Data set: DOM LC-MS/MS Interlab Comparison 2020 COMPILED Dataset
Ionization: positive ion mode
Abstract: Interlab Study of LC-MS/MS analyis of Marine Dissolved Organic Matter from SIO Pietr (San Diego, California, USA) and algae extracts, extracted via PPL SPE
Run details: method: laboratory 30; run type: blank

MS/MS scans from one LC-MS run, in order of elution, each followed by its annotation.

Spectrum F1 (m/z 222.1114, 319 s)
58.0651 / 307 C3H8N+ | 59.0729 / 34 | 60.0808 / 28 C3H10N+ | 91.0537 / 73 C7H7+ | 103.0385 / 24 C4H7O3+ | 115.0383 / 23 C5H7O3+ | 119.0485 / 346 C8H7O+ | 135.0433 / 85 C8H7O2+ | 163.0380 / 188 C9H7O3+ | 163.0742 / 27 C10H11O2+ | 178.1217 / 377 C11H16NO+ | 204.1003 / 37 C12H14NO2+ | 204.1370 / 41 | 222.1112 / 1000 C12H16NO3+ precursor
Call: The ion is C12H16NO3+. (p = 1.00).
Candidates for C12H16NO3 [M]+, with the chance of each: C[N+](C)(C)CC(=O)c1ccc(C(=O)O)cc1 (in silico) 0.09; C[N+](C)(C)C(C(=O)O)C(=O)c1ccccc1 (in silico) 0.07; other 0.84

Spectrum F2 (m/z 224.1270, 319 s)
58.0651 / 103 C3H8N+ | 60.0807 / 60 C3H10N+ | 79.0538 / 71 C6H7+ | 89.0592 / 66 | 91.0538 / 20 C7H7+ | 93.0694 / 226 C7H9+ | 119.0484 / 23 C8H7O+ | 121.0642 / 168 C8H9O+ | 133.0852 / 19 | 151.0959 / 26 | 155.9741 / 17 | 165.0538 / 422 C9H9O3+ | 207.1583 / 29 | 224.1269 / 1000 C12H18NO3+ precursor
Call: The ion is C12H18NO3+. (p = 1.00).
Candidates for C12H18NO3 [M]+, with the chance of each: tyrosine betaine, C[N+](C)(C)C(Cc1ccc(O)cc1)C(=O)O 0.10; C[N+](C)(C)CC(OC(=O)O)c1ccccc1 (in silico) 0.05; other 0.85

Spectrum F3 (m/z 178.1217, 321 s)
58.0651 / 157 C3H8N+ | 59.0729 / 11 | 73.0895 / 9 | 88.0211 / 22 | 91.0537 / 63 C7H7+ | 119.0485 / 402 C8H7O+ | 120.0517 / 12 | 178.1217 / 1000 C11H16NO+ precursor
Call: The ion is C11H16NO+. Class: Benzene and substituted derivatives. (p = 1.00)

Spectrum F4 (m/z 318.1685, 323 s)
82.0647 / 141 C5H8N+ | 105.0330 / 41 C7H5O+ benzoyl | 108.0801 / 37 C7H10N+ | 150.0905 / 66 C9H12NO+ | 168.1007 / 22 C9H14NO2+ | 196.1322 / 1000 C11H18NO2+ (*C1CC2CCC(C1C(=O)OCC)N2C) | 318.1685 / 705 C18H24NO4+ precursor
Call: [M+H]+ of cocaethylene (C18H23NO4); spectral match. CCOC(=O)C1C(OC(=O)c2ccccc2)CC2CCC1N2C. (Benzenoids / Benzene and substituted derivatives)

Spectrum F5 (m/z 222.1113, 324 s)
58.0651 / 289 C3H8N+ | 59.0728 / 29 | 60.0808 / 28 C3H10N+ | 71.8909 / 38 | 91.0538 / 80 C7H7+ | 119.0485 / 332 C8H7O+ | 135.0434 / 83 C8H7O2+ | 163.0380 / 177 C9H7O3+ | 163.0745 / 29 C10H11O2+ | 178.1217 / 366 C11H16NO+ | 199.9958 / 24 | 204.1002 / 31 C12H14NO2+ | 204.1371 / 42 | 222.1113 / 1000 C12H16NO3+ precursor
Call: The ion is C12H16NO3+. (p = 1.00).
Candidates for C12H16NO3 [M]+, with the chance of each: C[N+](C)(C)CC(=O)c1ccc(C(=O)O)cc1 (in silico) 0.09; C[N+](C)(C)C(C(=O)O)C(=O)c1ccccc1 (in silico) 0.07; other 0.84

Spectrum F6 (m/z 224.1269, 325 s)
58.0651 / 103 C3H8N+ | 60.0807 / 72 C3H10N+ | 79.0538 / 72 C6H7+ | 89.0592 / 49 | 91.0537 / 21 C7H7+ | 93.0694 / 236 C7H9+ | 119.0484 / 21 C8H7O+ | 121.0641 / 192 C8H9O+ | 133.0850 / 15 | 151.0956 / 16 | 165.0538 / 418 C9H9O3+ | 200.9717 / 17 | 207.1581 / 22 | 224.1268 / 1000 C12H18NO3+ precursor
Call: The ion is C12H18NO3+. (p = 1.00).
Candidates for C12H18NO3 [M]+, with the chance of each: tyrosine betaine, C[N+](C)(C)C(Cc1ccc(O)cc1)C(=O)O 0.10; C[N+](C)(C)CC(OC(=O)O)c1ccccc1 (in silico) 0.05; other 0.85

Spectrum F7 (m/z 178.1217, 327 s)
58.0651 / 176 C3H8N+ | 59.0729 / 17 | 88.0211 / 27 | 91.0537 / 71 C7H7+ | 119.0485 / 408 C8H7O+ | 120.0514 / 8 | 160.0746 / 9 | 178.1217 / 1000 C11H16NO+ precursor
Call: The ion is C11H16NO+. Class: Benzene and substituted derivatives. (p = 1.00)

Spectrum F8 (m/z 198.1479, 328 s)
67.0540 / 186 C5H7+ | 69.0696 / 459 C5H9+ | 79.0538 / 172 C6H7+ | 81.0695 / 200 C6H9+ | 93.0694 / 281 C7H9+ | 97.0643 / 276 C6H9O+ | 107.0850 / 303 C8H11+ | 111.1162 / 167 C8H15+ | 125.0019 / 310 | 135.1161 / 964 C10H15+ | 152.1426 / 553 C10H18N+ | 153.1266 / 352 C10H17O+ | 170.1529 / 182 C10H20NO+ | 198.1477 / 1000 C11H20NO2+ precursor
Call: The ion is C11H20NO2+. (p = 0.98)

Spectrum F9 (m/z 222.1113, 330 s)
58.0651 / 278 C3H8N+ | 59.0730 / 34 | 60.0807 / 30 C3H10N+ | 90.9761 / 17 | 91.0538 / 77 C7H7+ | 119.0485 / 317 C8H7O+ | 135.0434 / 80 C8H7O2+ | 163.0380 / 179 C9H7O3+ | 163.0744 / 29 C10H11O2+ | 178.1217 / 351 C11H16NO+ | 204.1007 / 30 C12H14NO2+ | 204.1372 / 39 | 204.1731 / 17 | 222.1112 / 1000 C12H16NO3+ precursor
Call: The ion is C12H16NO3+. (p = 1.00).
Candidates for C12H16NO3 [M]+, with the chance of each: C[N+](C)(C)CC(=O)c1ccc(C(=O)O)cc1 (in silico) 0.09; C[N+](C)(C)C(C(=O)O)C(=O)c1ccccc1 (in silico) 0.07; other 0.84

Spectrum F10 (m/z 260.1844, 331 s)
81.0695 / 300 C6H9+ | 95.0851 / 460 C7H11+ | 119.0850 / 243 C9H11+ | 161.1315 / 1000 C12H17+ | 179.1420 / 831 C12H19O+ | 189.1263 / 530 C13H17O+ | 196.1684 / 670 C12H22NO+ | 207.1367 / 772 C13H19O2+ | 208.9537 / 486 | 224.1632 / 863 C13H22NO2+ | 225.1469 / 468 C13H21O3+ | 236.9486 / 625 | 237.9069 / 427 | 243.1575 / 363 C13H23O4+
Call: The ion is C13H26NO4+. (p = 1.00)

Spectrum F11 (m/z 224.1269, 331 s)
58.0651 / 96 C3H8N+ | 60.0807 / 63 C3H10N+ | 79.0538 / 66 C6H7+ | 89.0591 / 45 | 91.0538 / 14 | 93.0694 / 221 C7H9+ | 119.0486 / 18 C8H7O+ | 121.0641 / 183 C8H9O+ | 133.0853 / 16 | 155.9734 / 13 | 165.0538 / 426 C9H9O3+ | 200.9720 / 15 | 207.1581 / 14 | 224.1268 / 1000 C12H18NO3+ precursor
Call: The ion is C12H18NO3+. (p = 1.00)

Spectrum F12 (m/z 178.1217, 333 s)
58.0651 / 174 C3H8N+ | 59.0729 / 14 | 88.0211 / 27 | 91.0537 / 70 C7H7+ | 119.0485 / 407 C8H7O+ | 120.0519 / 11 | 178.1217 / 1000 C11H16NO+ precursor
Call: The ion is C11H16NO+. Class: Benzene and substituted derivatives. (p = 1.00)

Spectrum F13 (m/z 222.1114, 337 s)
58.0651 / 291 C3H8N+ | 59.0729 / 22 | 60.0807 / 31 C3H10N+ | 90.9761 / 13 | 91.0537 / 68 C7H7+ | 119.0486 / 332 C8H7O+ | 135.0434 / 78 C8H7O2+ | 163.0381 / 188 C9H7O3+ | 163.0745 / 25 C10H11O2+ | 178.1217 / 365 C11H16NO+ | 199.9954 / 14 | 204.1003 / 27 C12H14NO2+ | 204.1374 / 42 | 222.1112 / 1000 C12H16NO3+ precursor
Call: The ion is C12H16NO3+. (p = 1.00).
Candidates for C12H16NO3 [M]+, with the chance of each: C[N+](C)(C)CC(=O)c1ccc(C(=O)O)cc1 (in silico) 0.09; C[N+](C)(C)C(C(=O)O)C(=O)c1ccccc1 (in silico) 0.07; other 0.84

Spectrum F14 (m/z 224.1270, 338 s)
58.0651 / 107 C3H8N+ | 60.0807 / 63 C3H10N+ | 79.0538 / 70 C6H7+ | 89.0592 / 32 | 91.0538 / 17 C7H7+ | 93.0694 / 223 C7H9+ | 101.9493 / 12 | 119.0486 / 21 C8H7O+ | 121.0641 / 183 C8H9O+ | 155.9738 / 11 | 165.0537 / 412 C9H9O3+ | 200.9711 / 17 | 207.1579 / 11 | 224.1268 / 1000 C12H18NO3+ precursor
Call: The ion is C12H18NO3+. (p = 1.00).
Candidates for C12H18NO3 [M]+, with the chance of each: tyrosine betaine, C[N+](C)(C)C(Cc1ccc(O)cc1)C(=O)O 0.10; C[N+](C)(C)CC(OC(=O)O)c1ccccc1 (in silico) 0.05; other 0.85

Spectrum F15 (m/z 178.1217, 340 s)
58.0651 / 176 C3H8N+ | 59.0729 / 13 | 88.0211 / 27 | 91.0537 / 76 C7H7+ | 119.0485 / 413 C8H7O+ | 120.0519 / 11 | 178.1217 / 1000 C11H16NO+ precursor
Call: The ion is C11H16NO+. Class: Benzene and substituted derivatives. (p = 1.00)

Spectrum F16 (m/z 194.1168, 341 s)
58.0651 / 127 C3H8N+ | 89.0592 / 22 | 107.0484 / 9 | 109.9580 / 9 | 130.0160 / 13 | 135.0433 / 373 C8H7O2+ | 138.0654 / 9 | 141.9695 / 24 | 149.0591 / 24 C9H9O2+ | 170.9717 / 38 | 176.0694 / 11 | 176.1056 / 25 C11H14NO+ | 194.1165 / 1000 C11H16NO2+ precursor
Call: Ion C11H16NO2+, likely [M]+ of C11H16NO2; structure open. (p = 0.85).
Candidates for C11H16NO2 [M]+, with the chance of each: (4-carboxyphenyl)methyl-trimethylazanium, C[N+](C)(C)Cc1ccc(C(=O)O)cc1 0.51; (3-carboxyphenyl)methyl-trimethylazanium, C[N+](C)(C)Cc1cccc(C(=O)O)c1 0.06; other 0.43

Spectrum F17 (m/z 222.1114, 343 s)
58.0651 / 312 C3H8N+ | 59.0729 / 25 | 60.0807 / 28 C3H10N+ | 91.0537 / 79 C7H7+ | 100.0751 / 19 C5H10NO+ | 119.0485 / 337 C8H7O+ | 135.0434 / 82 C8H7O2+ | 163.0380 / 189 C9H7O3+ | 163.0746 / 24 C10H11O2+ | 178.1217 / 357 C11H16NO+ | 204.1008 / 31 C12H14NO2+ | 204.1370 / 42 | 204.1735 / 31 | 222.1111 / 1000 C12H16NO3+ precursor
Call: The ion is C12H16NO3+. (p = 1.00).
Candidates for C12H16NO3 [M]+, with the chance of each: C[N+](C)(C)CC(=O)c1ccc(C(=O)O)cc1 (in silico) 0.09; C[N+](C)(C)C(C(=O)O)C(=O)c1ccccc1 (in silico) 0.07; other 0.84

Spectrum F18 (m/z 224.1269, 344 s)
58.0651 / 99 C3H8N+ | 60.0807 / 65 C3H10N+ | 72.0935 / 15 | 79.0538 / 74 C6H7+ | 89.0591 / 29 | 91.0537 / 22 C7H7+ | 93.0694 / 236 C7H9+ | 101.9494 / 11 | 119.0485 / 20 C8H7O+ | 121.0641 / 186 C8H9O+ | 165.0537 / 417 C9H9O3+ | 182.9006 / 11 | 200.9709 / 16 | 224.1268 / 1000 C12H18NO3+ precursor
Call: The ion is C12H18NO3+. (p = 1.00)

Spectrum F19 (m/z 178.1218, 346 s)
58.0651 / 167 C3H8N+ | 59.0729 / 14 | 88.0211 / 26 | 91.0537 / 71 C7H7+ | 119.0486 / 397 C8H7O+ | 120.0515 / 10 | 160.0747 / 10 | 178.1217 / 1000 C11H16NO+ precursor
Call: The ion is C11H16NO+. Class: Benzene and substituted derivatives. (p = 1.00)

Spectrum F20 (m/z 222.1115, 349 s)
58.0651 / 315 C3H8N+ | 59.0729 / 32 | 60.0808 / 31 C3H10N+ | 91.0537 / 77 C7H7+ | 119.0485 / 340 C8H7O+ | 135.0434 / 93 C8H7O2+ | 163.0380 / 179 C9H7O3+ | 163.0746 / 28 C10H11O2+ | 178.1217 / 374 C11H16NO+ | 199.9956 / 18 | 204.1001 / 29 C12H14NO2+ | 204.1370 / 39 | 204.1736 / 45 | 222.1111 / 1000 C12H16NO3+ precursor
Call: The ion is C12H16NO3+. (p = 1.00).
Candidates for C12H16NO3 [M]+, with the chance of each: C[N+](C)(C)CC(=O)c1ccc(C(=O)O)cc1 (in silico) 0.09; C[N+](C)(C)C(C(=O)O)C(=O)c1ccccc1 (in silico) 0.07; other 0.84

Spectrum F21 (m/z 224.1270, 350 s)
58.0651 / 96 C3H8N+ | 60.0807 / 68 C3H10N+ | 72.9552 / 13 | 79.0538 / 74 C6H7+ | 89.0592 / 20 | 91.0536 / 16 | 93.0694 / 237 C7H9+ | 101.9493 / 12 | 119.0485 / 20 C8H7O+ | 121.0641 / 184 C8H9O+ | 155.9737 / 12 | 165.0537 / 435 C9H9O3+ | 200.9710 / 19 | 224.1268 / 1000 C12H18NO3+ precursor
Call: The ion is C12H18NO3+. (p = 1.00).
Candidates for C12H18NO3 [M]+, with the chance of each: tyrosine betaine, C[N+](C)(C)C(Cc1ccc(O)cc1)C(=O)O 0.10; C[N+](C)(C)CC(OC(=O)O)c1ccccc1 (in silico) 0.05; other 0.85

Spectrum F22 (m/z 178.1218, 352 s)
58.0651 / 173 C3H8N+ | 59.0729 / 15 | 88.0211 / 26 | 91.0537 / 73 C7H7+ | 119.0485 / 406 C8H7O+ | 120.0517 / 10 | 178.1217 / 1000 C11H16NO+ precursor
Call: The ion is C11H16NO+. Class: Benzene and substituted derivatives. (p = 1.00)

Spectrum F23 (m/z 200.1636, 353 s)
67.0540 / 369 C5H7+ | 69.0696 / 206 C5H9+ | 71.0488 / 215 C4H7O+ | 81.0695 / 1000 C6H9+ | 85.0643 / 459 C5H9O+ | 95.0850 / 960 C7H11+ | 119.0849 / 161 C9H11+ | 128.9501 / 490 | 146.9606 / 538 | 147.1161 / 509 C11H15+ | 148.9763 / 383 | 158.9601 / 154 | 165.1265 / 370 C11H17O+ | 183.1368 / 204 C11H19O2+
Call: The ion is C11H22NO2+. (p = 0.96)

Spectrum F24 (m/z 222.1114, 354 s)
58.0651 / 300 C3H8N+ | 59.0729 / 32 | 60.0807 / 27 C3H10N+ | 91.0537 / 78 C7H7+ | 119.0485 / 344 C8H7O+ | 135.0433 / 85 C8H7O2+ | 163.0380 / 193 C9H7O3+ | 163.0745 / 28 C10H11O2+ | 178.1217 / 386 C11H16NO+ | 199.9953 / 14 | 204.1000 / 22 C12H14NO2+ | 204.1372 / 36 | 204.1739 / 35 | 222.1108 / 1000 C12H16NO3+ precursor
Call: The ion is C12H16NO3+. (p = 1.00).
Candidates for C12H16NO3 [M]+, with the chance of each: C[N+](C)(C)CC(=O)c1ccc(C(=O)O)cc1 (in silico) 0.09; C[N+](C)(C)C(C(=O)O)C(=O)c1ccccc1 (in silico) 0.07; other 0.84

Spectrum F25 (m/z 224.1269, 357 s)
58.0651 / 101 C3H8N+ | 60.0807 / 64 C3H10N+ | 71.9557 / 29 | 79.0538 / 66 C6H7+ | 89.0592 / 22 | 91.0537 / 18 C7H7+ | 93.0694 / 231 C7H9+ | 101.9494 / 10 | 119.0485 / 23 C8H7O+ | 121.0641 / 189 C8H9O+ | 155.9738 / 12 | 165.0538 / 426 C9H9O3+ | 200.9713 / 16 | 224.1269 / 1000 C12H18NO3+ precursor
Call: The ion is C12H18NO3+. (p = 1.00).
Candidates for C12H18NO3 [M]+, with the chance of each: tyrosine betaine, C[N+](C)(C)C(Cc1ccc(O)cc1)C(=O)O 0.10; C[N+](C)(C)CC(OC(=O)O)c1ccccc1 (in silico) 0.05; other 0.85

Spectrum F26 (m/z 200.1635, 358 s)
67.0540 / 392 C5H7+ | 69.0696 / 184 C5H9+ | 71.0488 / 228 C4H7O+ | 81.0694 / 1000 C6H9+ | 85.0643 / 512 C5H9O+ | 95.0850 / 971 C7H11+ | 105.0694 / 116 C8H9+ | 119.0849 / 127 C9H11+ | 123.1161 / 161 C9H15+ | 128.9500 / 118 | 137.1318 / 139 C10H17+ | 147.1160 / 498 C11H15+ | 165.1265 / 406 C11H17O+ | 183.1369 / 223 C11H19O2+
Call: The ion is C11H22NO2+. (p = 0.96)

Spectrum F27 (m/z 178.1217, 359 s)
58.0651 / 170 C3H8N+ | 59.0729 / 14 | 88.0211 / 28 | 91.0537 / 72 C7H7+ | 119.0485 / 428 C8H7O+ | 178.1217 / 1000 C11H16NO+ precursor
Call: The ion is C11H16NO+. Class: Benzene and substituted derivatives. (p = 1.00).
Candidates for C11H16NO [M]+, with the chance of each: (3-formylphenyl)methyl-trimethylazanium, C[N+](C)(C)Cc1cccc(C=O)c1 0.18; (2-formylphenyl)methyl-trimethylazanium, C[N+](C)(C)Cc1ccccc1C=O 0.18; trimethyl(phenacyl)azanium, C[N+](C)(C)CC(=O)c1ccccc1 0.16; (4-formylphenyl)methyl-trimethylazanium, C[N+](C)(C)Cc1ccc(C=O)cc1 0.04; other 0.44

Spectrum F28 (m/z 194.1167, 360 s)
58.0651 / 118 C3H8N+ | 89.0592 / 22 | 107.0486 / 9 | 109.9581 / 11 | 130.0157 / 10 | 135.0433 / 373 C8H7O2+ | 138.0654 / 9 | 141.9697 / 27 | 149.0589 / 19 C9H9O2+ | 170.9567 / 8 | 170.9722 / 35 | 176.0694 / 12 | 176.1059 / 27 C11H14NO+ | 194.1166 / 1000 C11H16NO2+ precursor
Call: Ion C11H16NO2+, likely [M]+ of C11H16NO2; structure open. (p = 0.85).
Candidates for C11H16NO2 [M]+, with the chance of each: (4-carboxyphenyl)methyl-trimethylazanium, C[N+](C)(C)Cc1ccc(C(=O)O)cc1 0.51; (3-carboxyphenyl)methyl-trimethylazanium, C[N+](C)(C)Cc1cccc(C(=O)O)c1 0.06; other 0.43

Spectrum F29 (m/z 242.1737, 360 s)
58.0651 / 543 C3H8N+ | 81.0694 / 319 C6H9+ | 95.0850 / 391 C7H11+ | 119.0849 / 219 C9H11+ | 123.0797 / 184 C8H11O+ | 133.1004 / 183 C10H13+ | 137.1319 / 216 C10H17+ | 161.1316 / 1000 C12H17+ | 171.1157 / 269 C13H15+ | 179.1420 / 724 C12H19O+ | 189.1264 / 469 C13H17O+ | 207.1368 / 542 C13H19O2+ | 225.1470 / 219 C13H21O3+ | 242.1722 / 362 C13H24NO3+ precursor
Call: The ion is C13H24NO3+. (p = 0.99)

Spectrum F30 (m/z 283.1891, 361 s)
81.0695 / 270 C6H9+ | 89.0592 / 475 | 95.0486 / 291 C6H7O+ | 95.0851 / 241 C7H11+ | 99.0435 / 271 C5H7O2+ | 109.0641 / 312 C7H9O+ | 109.1006 / 345 C8H13+ | 113.0591 / 577 C6H9O2+ | 133.0854 / 234 | 135.0798 / 275 C9H11O+ | 223.1314 / 262 C13H19O3+ | 247.1679 / 773 C16H23O2+ | 265.1784 / 1000 C16H25O3+ | 283.1873 / 739 C16H27O4+ precursor
Call: The ion is C16H27O4+. (p = 0.98)
